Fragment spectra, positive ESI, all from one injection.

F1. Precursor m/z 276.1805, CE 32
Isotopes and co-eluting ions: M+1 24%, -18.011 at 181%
60.081 81 C3H10N+
69.070 75 C5H9+
84.044 88 C4H6NO+
84.081 125 C5H10N+
85.029 669 C4H5O2+
86.096 170 C5H12N+
97.028 72 C5H5O2+
110.072 88
115.076 80 C6H11O2+
132.102 96 C6H14NO2+
140.106 90 C8H14NO+
145.050 115 C6H9O4+
186.113 60 C9H16NO3+ (loss of C4H10O2)
198.114 80
212.128 145 C11H18NO3+ (loss of C2H8O2)
217.107 73 C10H17O5+ (loss of C3H9N)
230.139 680 C11H20NO4+ (loss of C2H6O)
244.169 63
248.150 92 C11H22NO5+ (loss of C2H4)
253.174 148
258.133 372
276.179 999 C13H26NO5+ (precursor)
Assignment: CAR 6:0;O, C13H25NO5, [M+H]+; acylcarnitine by its class-specific fragments. Retention 4.6 min.

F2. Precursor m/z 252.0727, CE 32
63.015 18
72.081 47
85.052 16
118.087 21
136.062 208 C5H6N5+
138.053 226 C5H6N4O+•
139.056 173
148.062 30 C6H6N5+
154.084 120 C6H10N4O+•
155.086 93
162.077 465 C7H8N5+ (loss of C2H2O4)
188.056 94
192.052 273 C7H6N5O2+ (loss of C2H4O2)
206.068 165 C8H8N5O2+ (loss of CH2O2)
220.058 60
234.063 115 C9H8N5O3+ (loss of H2O)
234.109 30
237.910 24
248.080 39
252.073 999 C9H10N5O4+ (precursor)
Assignment: Ion C9H10N5O4+, likely [M+H]+ of C9H9N5O4; structure open. Class: Carboxylic acids and derivatives. Retention 4.6 min.
Possible structures for C9H9N5O4 [M+H]+ (probability): 2-(9H-purin-6-ylamino)butanedioic acid, O=C(O)CC(Nc1ncnc2[nH]cnc12)C(=O)O: 0.44; not listed: 0.56

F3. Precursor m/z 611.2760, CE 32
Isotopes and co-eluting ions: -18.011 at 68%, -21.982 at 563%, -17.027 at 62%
67.915 37
70.066 40 C4H8N+
72.081 35 C4H10N+
84.044 84 C4H6NO+
84.081 93 C5H10N+
86.096 70 C5H12N+
101.071 41 C4H9N2O+
110.071 259 C5H8N3+
129.103 80 C6H13N2O+
201.123 58 C9H17N2O3+
224.063 38
242.076 115
324.125 149
325.113 48
352.125 88
353.106 45
370.135 208
452.184 45
453.173 81
480.180 45
498.193 487 C17H29N7NaO9+
611.277 999 C23H40N8NaO10+ (precursor)
Assignment: Ion C23H40N8NaO10+, likely [M+Na]+ of C23H40N8O10; structure open. Retention 4.6 min.

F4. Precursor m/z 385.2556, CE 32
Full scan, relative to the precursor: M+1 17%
60.056 24
70.065 184 C4H8N+
86.096 27 C5H12N+
112.087 132 C5H10N3+
116.071 96 C5H10NO2+
140.082 44 C6H10N3O+
157.083 57
157.109 119 C6H13N4O+
183.149 81 C10H19N2O+
211.144 28 C11H19N2O2+
225.171 254 C11H21N4O+
229.153 22
242.198 54 C11H24N5O+
251.137 33 C11H17N5O2+•
252.072 24
253.075 44
253.167 35 C12H21N4O2+
270.193 71 C12H24N5O2+
271.177 27 C12H23N4O3+
288.203 71 C12H26N5O3+ (loss of C5H7NO)
368.229 45 C17H30N5O4+ (loss of NH3)
385.256 999 C17H33N6O4+ (precursor)
Assignment: Ion C17H33N6O4+, likely [M+H]+ of C17H32N6O4; structure open. Class: Carboxylic acids and derivatives. Retention 4.6 min.
Possible structures for C17H32N6O4 [M+H]+ (probability): Arg-Ile-Pro, CCC(C)C(NC(=O)C(N)CCCN=C(N)N)C(=O)N1CCCC1C(=O)O: 0.11; not listed: 0.89

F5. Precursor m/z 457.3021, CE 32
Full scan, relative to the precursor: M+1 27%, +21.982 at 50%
70.065 59 C4H8N+
84.045 36
84.081 39
86.097 383 C5H12N+
110.071 155 C5H8N3+
116.071 856 C5H10NO2+
129.103 39
156.078 24
201.124 46 C9H17N2O3+
229.155 999 C11H21N2O3+
368.130 23
386.159 37
Assignment: Composition C22H41N4O6+; not identified further. Retention 4.6 min.

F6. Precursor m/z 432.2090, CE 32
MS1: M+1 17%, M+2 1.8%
86.097 242 C5H12N+
87.056 200 C3H7N2O+
88.039 38
124.040 120 C6H6NO2+
141.102 64 C7H13N2O+
145.061 99 C5H9N2O3+
156.103 72
158.093 45 C6H12N3O2+
169.061 40 C7H9N2O3+
170.045 223 C7H8NO4+
183.113 86 C9H15N2O2+
184.096 40
186.090 81
187.071 321 C7H11N2O4+
201.124 999 C9H17N2O3+
204.098 558 C7H14N3O4+
204.137 48
229.118 302 C10H17N2O4+
343.160 79
344.145 166 C14H22N3O7+ (loss of C3H8N2O)
415.182 44 C17H27N4O8+ (loss of NH3)
432.212 39 C17H30N5O8+ (precursor)
Assignment: Ion C17H30N5O8+, likely [M+H]+ of C17H29N5O8; structure open. Class: Polypeptides. Retention 4.7 min.

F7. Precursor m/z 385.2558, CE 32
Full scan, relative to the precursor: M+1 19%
60.056 34
70.065 182 C4H8N+
84.044 26 C4H6NO+
84.080 32 C5H10N+
86.097 39 C5H12N+
110.071 53 C5H8N3+
112.087 120 C5H10N3+
116.071 104 C5H10NO2+
140.082 39 C6H10N3O+
157.083 25
157.109 112 C6H13N4O+
183.150 81 C10H19N2O+
211.144 35 C11H19N2O2+
225.171 259 C11H21N4O+
242.197 52 C11H24N5O+
253.078 36
253.165 32 C12H21N4O2+
270.190 78
271.177 34 C12H23N4O3+
288.203 53 C12H26N5O3+ (loss of C5H7NO)
368.225 35
385.256 999 C17H33N6O4+ (precursor)
Assignment: Ion C17H33N6O4+, likely [M+H]+ of C17H32N6O4; structure open. Class: Carboxylic acids and derivatives. Retention 4.7 min.
Possible structures for C17H32N6O4 [M+H]+ (probability): Arg-Ile-Pro, CCC(C)C(NC(=O)C(N)CCCN=C(N)N)C(=O)N1CCCC1C(=O)O: 0.11; not listed: 0.89

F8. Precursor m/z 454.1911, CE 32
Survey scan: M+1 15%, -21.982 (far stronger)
70.065 32 C4H8N+
72.081 36 C4H10N+
84.044 46 C4H6NO+
84.081 61 C5H10N+
86.096 63 C5H12N+
88.039 38 C3H6NO2+
110.072 226 C5H8N3+
129.103 50 C6H13N2O+
136.076 30 C8H10NO+
155.043 166 C4H8N2NaO3+
165.027 32 C5H6N2NaO3+
166.011 37 C5H5NNaO4+
201.124 67
250.116 31
251.099 41 C7H15N4O6+
268.127 257 C10H19N3NaO4+
294.143 49 C12H21N3NaO4+
322.136 25 C10H20N5O7+
339.164 335 C13H24N4NaO5+
366.126 138 C14H21N3NaO7+ (loss of C3H8N2O)
383.154 381 C14H24N4NaO7+ (loss of C3H5NO)
454.190 999 C17H29N5NaO8+ (precursor)
Assignment: Ion C17H29N5NaO8+, likely [M+Na]+ of C17H29N5O8; structure open. Retention 4.7 min.

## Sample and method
Organism: Homo sapiens
Mass spectrometer: Thermo Q Exactive HF-X Orbitrap
Sample metadata: clinical group: low semen quality; birth outcome: Not-live birth; material: seminal plasma; seminal quality: LSQ; chromatography: Reversed phase; Acquity UPLC HSS T3 C18 (100 x 2.1mm, 1.8um)
Data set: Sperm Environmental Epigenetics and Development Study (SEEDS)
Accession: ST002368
